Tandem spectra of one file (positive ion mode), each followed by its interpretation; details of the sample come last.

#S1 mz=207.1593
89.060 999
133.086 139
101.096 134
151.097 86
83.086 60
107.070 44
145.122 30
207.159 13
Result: Ion formula C10H23O4+; adduct and structure open. Likely class: Organooxygen compounds. It comes off at 5.3 min.
Peaks:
- 83.086: C6H11+
- 89.060: C4H9O2+
- 101.096: C6H13O+
- 107.070: C4H11O3+
- 133.086: C6H13O3+
- 151.097: C6H15O4+
- 207.159: C10H23O4+ precursor

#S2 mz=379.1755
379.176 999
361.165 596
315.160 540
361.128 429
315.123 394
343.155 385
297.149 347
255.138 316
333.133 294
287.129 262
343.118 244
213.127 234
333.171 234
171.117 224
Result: Likely formula C20H26O7 ([M+H]+, ion C20H27O7+). It comes off at 5.3 min.
Peaks:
- 171.117: C13H15+
- 213.127: C15H17O+
- 255.138: C17H19O2+
- 287.129: C17H19O4+
- 297.149: C19H21O3+
- 315.123: C18H19O5+
- 315.160: C19H23O4+
- 333.133: C18H21O6+
- 361.165: C20H25O6+
- 379.176: C20H27O7+ precursor

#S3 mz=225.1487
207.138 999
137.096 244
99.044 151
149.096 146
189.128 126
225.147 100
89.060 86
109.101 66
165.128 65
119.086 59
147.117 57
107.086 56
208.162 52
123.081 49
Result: Likely formula C13H20O3 ([M+H]+, ion C13H21O3+). It comes off at 5.4 min.
Peaks:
- 99.044: C5H7O2+
- 107.086: C8H11+
- 109.101: C8H13+
- 119.086: C9H11+
- 123.081: C8H11O+
- 137.096: C9H13O+
- 147.117: C11H15+
- 149.096: C10H13O+
- 165.128: C11H17O+
- 189.128: C13H17O+
- 207.138: C13H19O2+
- 225.147: C13H21O3+ precursor

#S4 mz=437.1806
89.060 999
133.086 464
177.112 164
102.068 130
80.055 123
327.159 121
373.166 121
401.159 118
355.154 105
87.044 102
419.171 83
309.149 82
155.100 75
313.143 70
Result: Ion formula probably C22H29O9+. It comes off at 5.4 min.
Peaks:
- 87.044: C4H7O2+
- 89.060: C4H9O2+
- 133.086: C6H13O3+
- 177.112: C8H17O4+
- 309.149: C20H21O3+
- 313.143: C19H21O4+
- 327.159: C20H23O4+
- 355.154: C21H23O5+
- 401.159: C22H25O7+
- 419.171: C22H27O8+

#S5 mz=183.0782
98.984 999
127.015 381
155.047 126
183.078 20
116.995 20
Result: Triethyl phosphate, CCOP(=O)(OCC)OCC; C6H15O4P, [M+H]+. No standard was run. It comes off at 5.4 min.
Peaks:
- 98.984: H4O4P+
- 127.015: C2H8O4P+
- 155.047: C4H12O4P+
- 183.078: C6H16O4P+ precursor
Structure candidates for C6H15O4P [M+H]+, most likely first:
- Triethyl phosphate, CCOP(=O)(OCC)OCC 98%
- something else 2%

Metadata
Source given for the study: environmental samples
Acquired on: Q Exactive
This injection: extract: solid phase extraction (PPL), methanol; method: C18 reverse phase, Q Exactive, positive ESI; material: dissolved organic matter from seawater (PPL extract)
Study: Lab ETNP 2017 and 2018
